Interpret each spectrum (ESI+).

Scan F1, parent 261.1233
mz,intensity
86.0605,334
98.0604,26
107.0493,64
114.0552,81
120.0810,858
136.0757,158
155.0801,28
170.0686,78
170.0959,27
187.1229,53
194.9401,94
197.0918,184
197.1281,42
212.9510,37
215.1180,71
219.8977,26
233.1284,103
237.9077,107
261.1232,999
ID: Ion C14H17N2O3+, likely [M+H]+ of C14H16N2O3; structure open. Class: Carboxylic acids and derivatives. Estimated probability 0.98. Retention 0.6 min.
Peak formulas, by exact mass: 86.0605 C4H8NO+ (loss of C10H9NO2) | 107.0493 C7H7O+ (loss of C7H10N2O2) | 114.0552 C5H8NO2+ (loss of C9H9NO) | 120.0810 C8H10N+ (loss of C6H7NO3) | 136.0757 C8H10NO+ (loss of C6H7NO2) | 187.1229 C12H15N2+ (loss of C2H2O3) | 197.0918 C9H13N2O3+ (loss of C5H4) | 215.1180 C13H15N2O+ (loss of CH2O2) | 233.1284 C13H17N2O2+ (loss of CO) | 261.1232 C14H17N2O3+ (precursor)
Possible structures for C14H16N2O3 [M+H]+ (probability): cyclo(-L-Phe-D-6-Hyp), O=C1C(Cc2ccccc2)N=C(O)C2(O)CCCN12, p=19% | cyclo(Phe-4-Hyp), O=C1C(Cc2ccccc2)N=C(O)C2CC(O)CN12, p=19% | 3S-hydroxylcyclo(S-Pro-S-Phe), O=C1NC(Cc2ccccc2)C(=O)N2C(O)CCC12, p=3% | not listed, p=59%

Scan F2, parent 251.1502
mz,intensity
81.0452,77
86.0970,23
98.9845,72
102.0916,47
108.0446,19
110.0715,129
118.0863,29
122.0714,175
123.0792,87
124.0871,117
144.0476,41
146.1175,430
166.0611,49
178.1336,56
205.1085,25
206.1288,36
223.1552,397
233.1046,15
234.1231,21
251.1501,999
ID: Ion formula probably C12H19N4O2+. Estimated probability 0.51. Retention 0.7 min.
Peak formulas, by exact mass: 81.0452 C4H5N2+ (loss of C8H14N2O2) | 86.0970 C5H12N+ (loss of C7H7N3O2) | 102.0916 C5H12NO+ (loss of C7H7N3O) | 108.0446 C6H6NO+ (loss of C6H13N3O) | 110.0715 C5H8N3+ (loss of C7H11NO2) | 118.0863 C5H12NO2+ (loss of C7H7N3) | 122.0714 C6H8N3+ (loss of C6H11NO2) | 123.0792 C6H9N3+• | 124.0871 C6H10N3+ (loss of C6H9NO2) | 146.1175 C7H16NO2+ (loss of C5H3N3) | 166.0611 C7H8N3O2+ (loss of C5H11N) | 178.1336 C10H16N3+ (loss of C2H3NO2) | 205.1085 C10H13N4O+ (loss of C2H6O) | 206.1288 C11H16N3O+ (loss of CH3NO) | 223.1552 C11H19N4O+ (loss of CO) | 251.1501 C12H19N4O2+ (precursor)
Possible structures for C12H18N4O2 [M+H]+ (probability): CC(=CCCO)N(C=O)Cc1cnc(C)nc1N, p=20% | Cyclo(histidyl-leucyl), CC(C)CC1NC(=O)C(Cc2cnc[nH]2)NC1=O, p=12% | not listed, p=68%

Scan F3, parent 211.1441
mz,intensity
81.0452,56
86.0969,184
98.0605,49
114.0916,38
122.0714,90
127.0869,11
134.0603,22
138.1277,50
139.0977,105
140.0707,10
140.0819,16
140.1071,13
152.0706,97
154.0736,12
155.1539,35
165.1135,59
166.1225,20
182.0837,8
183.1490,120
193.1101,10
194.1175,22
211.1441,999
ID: Ion C11H19N2O2+, likely [M+H]+ of C11H18N2O2; structure open. Class: Carboxylic acids and derivatives. Estimated probability 0.97. Retention 0.8 min.
Peak formulas, by exact mass: 81.0452 C4H5N2+ (loss of C7H14O2) | 86.0969 C5H12N+ (loss of C6H7NO2) | 98.0605 C5H8NO+ (loss of C6H11NO) | 114.0916 C6H12NO+ (loss of C5H7NO) | 127.0869 C6H11N2O+ (loss of C5H8O) | 134.0603 C8H8NO+ (loss of C3H11NO) | 138.1277 C9H16N+ (loss of C2H3NO2) | 140.0707 C7H10NO2+ (loss of C4H9N) | 140.1071 C8H14NO+ (loss of C3H5NO) | 152.0706 C8H10NO2+ (loss of C3H9N) | 155.1539 C9H19N2+ (loss of C2O2) | 166.1225 C10H16NO+ (loss of CH3NO) | 183.1490 C10H19N2O+ (loss of CO) | 194.1175 C11H16NO2+ (loss of NH3) | 211.1441 C11H19N2O2+ (precursor)
Possible structures for C11H18N2O2 [M+H]+ (probability): Cyclo(proline-leucine), CC(C)CC1NC(=O)C2CCCN2C1=O, p=36% | not listed, p=64%

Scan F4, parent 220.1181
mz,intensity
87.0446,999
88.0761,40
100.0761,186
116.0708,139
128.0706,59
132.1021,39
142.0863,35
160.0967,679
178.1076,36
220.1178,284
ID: Ion C9H18NO5+, likely [M+H]+ of C9H17NO5; structure open. Class: Carboxylic acids and derivatives. Estimated probability 0.96. Retention 0.8 min.
Peak formulas, by exact mass: 87.0446 C4H7O2+ (loss of C5H11NO3) | 100.0761 C5H10NO+ (loss of C4H8O4) | 116.0708 C5H10NO2+ (loss of C4H8O3) | 128.0706 C6H10NO2+ (loss of C3H8O3) | 160.0967 C7H14NO3+ (loss of C2H4O2) | 220.1178 C9H18NO5+ (precursor)

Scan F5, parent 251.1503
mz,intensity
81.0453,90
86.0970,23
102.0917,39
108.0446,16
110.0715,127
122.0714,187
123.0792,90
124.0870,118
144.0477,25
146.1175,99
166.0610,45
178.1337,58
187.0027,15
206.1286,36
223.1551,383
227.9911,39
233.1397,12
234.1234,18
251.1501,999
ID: Ion formula probably C12H19N4O2+. Estimated probability 0.51. Retention 0.8 min.
Peak formulas, by exact mass: 81.0453 C4H5N2+ (loss of C8H14N2O2) | 86.0970 C5H12N+ (loss of C7H7N3O2) | 102.0917 C5H12NO+ (loss of C7H7N3O) | 108.0446 C6H6NO+ (loss of C6H13N3O) | 110.0715 C5H8N3+ (loss of C7H11NO2) | 122.0714 C6H8N3+ (loss of C6H11NO2) | 123.0792 C6H9N3+• | 124.0870 C6H10N3+ (loss of C6H9NO2) | 146.1175 C7H16NO2+ (loss of C5H3N3) | 166.0610 C7H8N3O2+ (loss of C5H11N) | 178.1337 C10H16N3+ (loss of C2H3NO2) | 206.1286 C11H16N3O+ (loss of CH3NO) | 223.1551 C11H19N4O+ (loss of CO) | 234.1234 C12H16N3O2+ (loss of NH3) | 251.1501 C12H19N4O2+ (precursor)
Possible structures for C12H18N4O2 [M+H]+ (probability): CC(=CCCO)N(C=O)Cc1cnc(C)nc1N, p=20% | Cyclo(histidyl-leucyl), CC(C)CC1NC(=O)C(Cc2cnc[nH]2)NC1=O, p=12% | not listed, p=68%

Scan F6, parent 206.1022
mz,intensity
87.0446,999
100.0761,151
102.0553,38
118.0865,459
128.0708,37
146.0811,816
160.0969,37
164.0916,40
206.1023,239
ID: Ion C8H16NO5+, likely [M+H]+ of C8H15NO5; structure open. Class: Carboxylic acids and derivatives. Estimated probability 0.95. Retention 0.9 min.
Peak formulas, by exact mass: 87.0446 C4H7O2+ (loss of C4H9NO3) | 100.0761 C5H10NO+ (loss of C3H6O4) | 118.0865 C5H12NO2+ (loss of C3H4O3) | 146.0811 C6H12NO3+ (loss of C2H4O2) | 164.0916 C6H14NO4+ (loss of C2H2O) | 206.1023 C8H16NO5+ (precursor)

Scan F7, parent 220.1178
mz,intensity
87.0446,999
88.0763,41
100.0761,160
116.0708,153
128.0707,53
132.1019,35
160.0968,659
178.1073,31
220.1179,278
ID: Ion C9H18NO5+, likely [M+H]+ of C9H17NO5; structure open. Class: Carboxylic acids and derivatives. Estimated probability 0.96. Retention 1.0 min.
Peak formulas, by exact mass: 87.0446 C4H7O2+ (loss of C5H11NO3) | 88.0763 C4H10NO+ (loss of C5H8O4) | 100.0761 C5H10NO+ (loss of C4H8O4) | 116.0708 C5H10NO2+ (loss of C4H8O3) | 128.0707 C6H10NO2+ (loss of C3H8O3) | 160.0968 C7H14NO3+ (loss of C2H4O2) | 220.1179 C9H18NO5+ (precursor)

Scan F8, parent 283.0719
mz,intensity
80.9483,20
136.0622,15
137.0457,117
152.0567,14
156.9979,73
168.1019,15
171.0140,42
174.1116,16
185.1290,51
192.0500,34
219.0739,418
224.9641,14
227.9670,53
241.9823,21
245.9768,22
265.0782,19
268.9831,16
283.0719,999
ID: Ion C10H16N2NaO4S+, likely [M+Na]+ of C10H16N2O4S; structure open. Class: Carboxylic acids and derivatives. Another ion of the same compound would help confirm this. Estimated probability 0.92. Retention 1.0 min.
Peak formulas, by exact mass: 219.0739 C9H12N2NaO3+ (loss of CH4OS) | 283.0719 C10H16N2NaO4S+ (precursor)

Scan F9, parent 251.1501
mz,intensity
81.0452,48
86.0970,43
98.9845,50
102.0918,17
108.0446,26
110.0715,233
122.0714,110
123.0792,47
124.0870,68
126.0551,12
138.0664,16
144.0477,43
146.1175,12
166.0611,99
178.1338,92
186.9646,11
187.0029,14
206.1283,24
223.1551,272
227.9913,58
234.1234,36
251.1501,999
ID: Ion formula probably C12H19N4O2+. Estimated probability 0.51. Retention 1.0 min.
Peak formulas, by exact mass: 81.0452 C4H5N2+ (loss of C8H14N2O2) | 86.0970 C5H12N+ (loss of C7H7N3O2) | 102.0918 C5H12NO+ (loss of C7H7N3O) | 108.0446 C6H6NO+ (loss of C6H13N3O) | 110.0715 C5H8N3+ (loss of C7H11NO2) | 122.0714 C6H8N3+ (loss of C6H11NO2) | 123.0792 C6H9N3+• | 124.0870 C6H10N3+ (loss of C6H9NO2) | 126.0551 C6H8NO2+ (loss of C6H11N3) | 138.0664 C6H8N3O+ (loss of C6H11NO) | 146.1175 C7H16NO2+ (loss of C5H3N3) | 166.0611 C7H8N3O2+ (loss of C5H11N) | 178.1338 C10H16N3+ (loss of C2H3NO2) | 223.1551 C11H19N4O+ (loss of CO) | 234.1234 C12H16N3O2+ (loss of NH3) | 251.1501 C12H19N4O2+ (precursor)
Possible structures for C12H18N4O2 [M+H]+ (probability): CC(=CCCO)N(C=O)Cc1cnc(C)nc1N, p=20% | Cyclo(histidyl-leucyl), CC(C)CC1NC(=O)C(Cc2cnc[nH]2)NC1=O, p=12% | not listed, p=68%

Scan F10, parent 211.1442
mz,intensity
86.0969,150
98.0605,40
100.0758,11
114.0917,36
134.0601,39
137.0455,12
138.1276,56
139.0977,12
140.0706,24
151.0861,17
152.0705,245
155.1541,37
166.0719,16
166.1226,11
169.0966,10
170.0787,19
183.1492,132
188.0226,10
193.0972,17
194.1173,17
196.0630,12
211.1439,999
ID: The ion is C11H19N2O2+. Class: Carboxylic acids and derivatives. Estimated probability 1.00. Retention 1.0 min.
Peak formulas, by exact mass: 86.0969 C5H12N+ (loss of C6H7NO2) | 98.0605 C5H8NO+ (loss of C6H11NO) | 100.0758 C5H10NO+ (loss of C6H9NO) | 114.0917 C6H12NO+ (loss of C5H7NO) | 134.0601 C8H8NO+ (loss of C3H11NO) | 138.1276 C9H16N+ (loss of C2H3NO2) | 140.0706 C7H10NO2+ (loss of C4H9N) | 151.0861 C8H11N2O+ (loss of C3H8O) | 152.0705 C8H10NO2+ (loss of C3H9N) | 155.1541 C9H19N2+ (loss of C2O2) | 166.1226 C10H16NO+ (loss of CH3NO) | 169.0966 C8H13N2O2+ (loss of C3H6) | 183.1492 C10H19N2O+ (loss of CO) | 194.1173 C11H16NO2+ (loss of NH3) | 211.1439 C11H19N2O2+ (precursor)

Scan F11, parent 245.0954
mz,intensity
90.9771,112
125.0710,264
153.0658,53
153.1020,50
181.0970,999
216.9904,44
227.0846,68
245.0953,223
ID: The ion is C10H17N2O3S+. Class: Carboxylic acids and derivatives. Estimated probability 0.99. Retention 1.1 min.
Peak formulas, by exact mass: 125.0710 C6H9N2O+ (loss of C4H8O2S) | 153.0658 C7H9N2O2+ (loss of C3H8OS) | 153.1020 C8H13N2O+ (loss of C2H4O2S) | 181.0970 C9H13N2O2+ (loss of CH4OS) | 227.0846 C10H15N2O2S+ (loss of H2O) | 245.0953 C10H17N2O3S+ (precursor)

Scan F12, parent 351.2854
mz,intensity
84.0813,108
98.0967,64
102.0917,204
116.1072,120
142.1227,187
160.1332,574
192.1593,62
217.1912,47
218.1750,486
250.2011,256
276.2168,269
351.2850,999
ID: Ion C17H39N2O5+, likely [M+H]+ of C17H38N2O5; structure open. Estimated probability 0.98. Retention 1.1 min.
Peak formulas, by exact mass: 84.0813 C5H10N+ | 98.0967 C6H12N+ | 102.0917 C5H12NO+ | 116.1072 C6H14NO+ | 142.1227 C8H16NO+ | 160.1332 C8H18NO2+ (loss of C9H21NO3) | 192.1593 C9H22NO3+ (loss of C8H17NO2) | 217.1912 C11H25N2O2+ (loss of C6H14O3) | 218.1750 C11H24NO3+ (loss of C6H15NO2) | 250.2011 C12H28NO4+ (loss of C5H11NO) | 276.2168 C14H30NO4+ (loss of C3H9NO) | 351.2850 C17H39N2O5+ (precursor)

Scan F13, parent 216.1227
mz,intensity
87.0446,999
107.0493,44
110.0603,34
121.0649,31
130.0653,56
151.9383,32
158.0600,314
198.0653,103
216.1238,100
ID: The ion is C10H18NO4+. Estimated probability 0.99. Retention 1.2 min.
Peak formulas, by exact mass: 87.0446 C4H7O2+ (loss of C6H11NO2) | 107.0493 C7H7O+ (loss of C3H11NO3) | 130.0653 C9H8N+ (loss of CH10O4) | 216.1238 C10H18NO4+ (precursor)

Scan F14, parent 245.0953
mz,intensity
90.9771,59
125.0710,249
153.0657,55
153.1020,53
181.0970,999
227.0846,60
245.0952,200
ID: The ion is C10H17N2O3S+. Class: Carboxylic acids and derivatives. Estimated probability 1.00. Retention 1.2 min.
Peak formulas, by exact mass: 125.0710 C6H9N2O+ (loss of C4H8O2S) | 153.0657 C7H9N2O2+ (loss of C3H8OS) | 153.1020 C8H13N2O+ (loss of C2H4O2S) | 181.0970 C9H13N2O2+ (loss of CH4OS) | 227.0846 C10H15N2O2S+ (loss of H2O) | 245.0952 C10H17N2O3S+ (precursor)

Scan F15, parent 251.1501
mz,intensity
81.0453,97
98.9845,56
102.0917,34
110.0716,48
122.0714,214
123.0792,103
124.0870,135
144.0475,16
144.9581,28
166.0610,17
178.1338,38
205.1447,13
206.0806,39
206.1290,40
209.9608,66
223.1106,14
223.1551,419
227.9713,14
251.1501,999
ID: Ion C12H19N4O2+, likely [M+H]+ of C12H18N4O2; structure open. Class: Diazines. Estimated probability 0.71. Retention 1.2 min.
Peak formulas, by exact mass: 81.0453 C4H5N2+ (loss of C8H14N2O2) | 102.0917 C5H12NO+ (loss of C7H7N3O) | 110.0716 C5H8N3+ (loss of C7H11NO2) | 122.0714 C6H8N3+ (loss of C6H11NO2) | 123.0792 C6H9N3+• | 124.0870 C6H10N3+ (loss of C6H9NO2) | 178.1338 C10H16N3+ (loss of C2H3NO2) | 206.1290 C11H16N3O+ (loss of CH3NO) | 223.1551 C11H19N4O+ (loss of CO) | 251.1501 C12H19N4O2+ (precursor)
Possible structures for C12H18N4O2 [M+H]+ (probability): CC(=CCCO)N(C=O)Cc1cnc(C)nc1N, p=19% | CCC(=O)C(C)N(C=O)Cc1cnc(C)nc1N (in silico), p=9% | not listed, p=72%

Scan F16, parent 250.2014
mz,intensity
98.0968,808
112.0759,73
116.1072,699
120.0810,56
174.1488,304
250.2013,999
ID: The ion is C12H28NO4+. Estimated probability 0.96. Retention 1.3 min.
Peak formulas, by exact mass: 98.0968 C6H12N+ (loss of C6H16O4) | 112.0759 C6H10NO+ (loss of C6H18O3) | 116.1072 C6H14NO+ (loss of C6H14O3) | 120.0810 C8H10N+ (loss of C4H18O4) | 174.1488 C9H20NO2+ (loss of C3H8O2) | 250.2013 C12H28NO4+ (precursor)

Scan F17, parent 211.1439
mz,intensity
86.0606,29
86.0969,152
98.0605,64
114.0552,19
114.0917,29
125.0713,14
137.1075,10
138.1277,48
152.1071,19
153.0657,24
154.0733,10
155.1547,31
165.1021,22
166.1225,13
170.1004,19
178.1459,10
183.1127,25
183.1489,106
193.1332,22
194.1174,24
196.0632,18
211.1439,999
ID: Ion C11H19N2O2+, likely [M+H]+ of C11H18N2O2; structure open. Estimated probability 0.73. Retention 1.4 min.
Peak formulas, by exact mass: 86.0606 C4H8NO+ (loss of C7H11NO) | 86.0969 C5H12N+ (loss of C6H7NO2) | 98.0605 C5H8NO+ (loss of C6H11NO) | 114.0552 C5H8NO2+ (loss of C6H11N) | 114.0917 C6H12NO+ (loss of C5H7NO) | 125.0713 C6H9N2O+ (loss of C5H10O) | 137.1075 C8H13N2+ (loss of C3H6O2) | 138.1277 C9H16N+ (loss of C2H3NO2) | 152.1071 C9H14NO+ (loss of C2H5NO) | 153.0657 C7H9N2O2+ (loss of C4H10) | 155.1547 C9H19N2+ (loss of C2O2) | 165.1021 C9H13N2O+ (loss of C2H6O) | 166.1225 C10H16NO+ (loss of CH3NO) | 183.1127 C9H15N2O2+ (loss of C2H4) | 183.1489 C10H19N2O+ (loss of CO) | 193.1332 C11H17N2O+ (loss of H2O) | 194.1174 C11H16NO2+ (loss of NH3) | 211.1439 C11H19N2O2+ (precursor)

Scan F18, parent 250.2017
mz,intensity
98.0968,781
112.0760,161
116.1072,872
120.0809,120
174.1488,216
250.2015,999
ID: Ion formula probably C12H28NO4+. Estimated probability 0.53. Retention 1.4 min.
Peak formulas, by exact mass: 98.0968 C6H12N+ (loss of C6H16O4) | 112.0760 C6H10NO+ (loss of C6H18O3) | 116.1072 C6H14NO+ (loss of C6H14O3) | 120.0809 C8H10N+ (loss of C4H18O4) | 174.1488 C9H20NO2+ (loss of C3H8O2) | 250.2015 C12H28NO4+ (precursor)

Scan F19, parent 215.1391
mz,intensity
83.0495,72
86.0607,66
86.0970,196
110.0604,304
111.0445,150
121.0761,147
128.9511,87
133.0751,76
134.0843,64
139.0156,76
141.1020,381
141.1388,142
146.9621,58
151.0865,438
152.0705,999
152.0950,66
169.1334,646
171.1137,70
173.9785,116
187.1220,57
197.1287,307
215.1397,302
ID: Ion C10H19N2O3+, likely [M+H]+ of C10H18N2O3; structure open. Estimated probability 0.74. Retention 1.5 min.
Peak formulas, by exact mass: 83.0495 C5H7O+ (loss of C5H12N2O2) | 86.0607 C4H8NO+ (loss of C6H11NO2) | 86.0970 C5H12N+ (loss of C5H7NO3) | 110.0604 C6H8NO+ (loss of C4H11NO2) | 111.0445 C6H7O2+ (loss of C4H12N2O) | 121.0761 C7H9N2+ (loss of C3H10O3) | 141.1020 C7H13N2O+ (loss of C3H6O2) | 141.1388 C8H17N2+ (loss of C2H2O3) | 151.0865 C8H11N2O+ (loss of C2H8O2) | 152.0705 C8H10NO2+ (loss of C2H9NO) | 169.1334 C9H17N2O+ (loss of CH2O2) | 171.1137 C8H15N2O2+ (loss of C2H4O) | 197.1287 C10H17N2O2+ (loss of H2O) | 215.1397 C10H19N2O3+ (precursor)

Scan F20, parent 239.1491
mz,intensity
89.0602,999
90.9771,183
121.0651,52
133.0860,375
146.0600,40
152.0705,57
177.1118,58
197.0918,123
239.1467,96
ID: The ion is C10H23O6+. Class: Organooxygen compounds. Possibly formed in the source. Estimated probability 1.00. Retention 1.9 min.
Peak formulas, by exact mass: 89.0602 C4H9O2+ (loss of C6H14O4) | 121.0651 C8H9O+ (loss of C2H14O5) | 133.0860 C6H13O3+ (loss of C4H10O3) | 177.1118 C8H17O4+ (loss of C2H6O2) | 239.1467 C10H23O6+ (precursor)

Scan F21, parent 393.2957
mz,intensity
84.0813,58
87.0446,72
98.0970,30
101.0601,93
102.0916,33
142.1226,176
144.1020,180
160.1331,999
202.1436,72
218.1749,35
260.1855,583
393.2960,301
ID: Best formula C19H40N2O6 as [M+H]+; not identified further. Retention 2.1 min.
Peak formulas, by exact mass: 84.0813 C5H10N+ | 87.0446 C4H7O2+ | 101.0601 C5H9O2+ | 142.1226 C8H16NO+ | 144.1020 C7H14NO2+ | 160.1331 C8H18NO2+ | 202.1436 C10H20NO3+ (loss of C9H21NO3) | 260.1855 C13H26NO4+ (loss of C6H15NO2) | 393.2960 C19H41N2O6+ (precursor)

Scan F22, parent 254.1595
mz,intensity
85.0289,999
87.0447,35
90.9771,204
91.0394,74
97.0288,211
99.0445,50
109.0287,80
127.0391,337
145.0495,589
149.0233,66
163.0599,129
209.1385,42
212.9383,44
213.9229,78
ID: Ion C10H24NO6+, likely [M+NH4]+ of C10H20O6; structure open. Estimated probability 0.97. Retention 2.3 min.
Peak formulas, by exact mass: 85.0289 C4H5O2+ (loss of C6H19NO4) | 91.0394 C3H7O3+ (loss of C7H17NO3) | 97.0288 C5H5O2+ (loss of C5H19NO4) | 99.0445 C5H7O2+ (loss of C5H17NO4) | 109.0287 C6H5O2+ (loss of C4H19NO4) | 127.0391 C6H7O3+ (loss of C4H17NO3) | 209.1385 C9H21O5+ (loss of CH3NO)
Possible structures for C10H20O6 [M+NH4]+ (probability): Butyl-a-glucopyranoside, CCCCOC1OC(CO)C(O)C(O)C1O, p=15% | 2-butan-2-yloxy-6-(hydroxymethyl)oxane-3,4,5-triol, CCC(C)OC1OC(CO)C(O)C(O)C1O, p=9% | 2-(hydroxymethyl)-6-(2-methylpropoxy)oxane-3,4,5-triol, CC(C)COC1OC(CO)C(O)C(O)C1O, p=7% | n-butyl-beta-d-fructopyranoside, CCCCOC1(CO)OCC(O)C(O)C1O, p=3% | not listed, p=66%

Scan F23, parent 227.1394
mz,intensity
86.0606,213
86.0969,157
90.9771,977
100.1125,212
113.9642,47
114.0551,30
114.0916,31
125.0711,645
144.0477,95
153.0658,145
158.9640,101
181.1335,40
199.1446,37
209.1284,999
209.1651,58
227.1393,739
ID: Ion C11H19N2O3+, likely [M+H]+ of C11H18N2O3; structure open. Class: Carboxylic acids and derivatives. Estimated probability 0.96. Retention 2.4 min.
Peak formulas, by exact mass: 86.0606 C4H8NO+ (loss of C7H11NO2) | 86.0969 C5H12N+ (loss of C6H7NO3) | 100.1125 C6H14N+ (loss of C5H5NO3) | 125.0711 C6H9N2O+ (loss of C5H10O2) | 153.0658 C7H9N2O2+ (loss of C4H10O) | 181.1335 C10H17N2O+ (loss of CH2O2) | 209.1284 C11H17N2O2+ (loss of H2O) | 227.1393 C11H19N2O3+ (precursor)
Possible structures for C11H18N2O3 [M+H]+ (probability): CC(C)CC1NC(=O)C2C(O)CCN2C1=O, p=16% | cyclo(2-Hydroxy-Pro-Leu), CC(C)CC1NC(=O)C2(O)CCCN2C1=O, p=8% | CC(C)CC1N=C(O)C2CCC(O)N2C1=O, p=4% | not listed, p=72%

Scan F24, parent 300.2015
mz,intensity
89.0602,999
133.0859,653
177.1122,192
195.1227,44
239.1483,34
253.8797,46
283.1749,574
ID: C12H26O7, seen as [M+NH4]+; assigned to Hexaethylene glycol, OCCOCCOCCOCCOCCOCCO. Class: Organooxygen compounds. Estimated probability 0.94. Retention 2.6 min.
Peak formulas, by exact mass: 89.0602 C4H9O2+ | 133.0859 C6H13O3+ (loss of C6H17NO4) | 195.1227 C8H19O5+ (loss of C4H11NO2) | 283.1749 C12H27O7+ (loss of NH3)
Possible structures for C12H26O7 [M+NH4]+ (probability): Hexaethylene glycol, OCCOCCOCCOCCOCCOCCO, p=94% | not listed, p=6%

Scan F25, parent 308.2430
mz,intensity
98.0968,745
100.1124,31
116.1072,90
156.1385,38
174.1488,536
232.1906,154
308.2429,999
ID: The ion is C15H34NO5+. Class: Organooxygen compounds. Estimated probability 0.94. Retention 2.6 min.
Peak formulas, by exact mass: 98.0968 C6H12N+ | 100.1124 C6H14N+ | 116.1072 C6H14NO+ (loss of C9H20O4) | 156.1385 C9H18NO+ (loss of C6H16O4) | 174.1488 C9H20NO2+ (loss of C6H14O3) | 232.1906 C12H26NO3+ (loss of C3H8O2) | 308.2429 C15H34NO5+ (precursor)

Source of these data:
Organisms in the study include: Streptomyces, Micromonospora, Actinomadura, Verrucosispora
Mass spectrometer: Q Exactive
Preparation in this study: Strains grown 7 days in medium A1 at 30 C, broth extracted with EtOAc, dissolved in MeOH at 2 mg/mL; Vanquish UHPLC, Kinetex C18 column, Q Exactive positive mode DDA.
Sample metadata: medium: medium A1; strain: PTE-011; material: bacterial culture crude extract; time: 7 days; method: Q Exactive, C18, positive mode; extract: ethyl acetate
Study: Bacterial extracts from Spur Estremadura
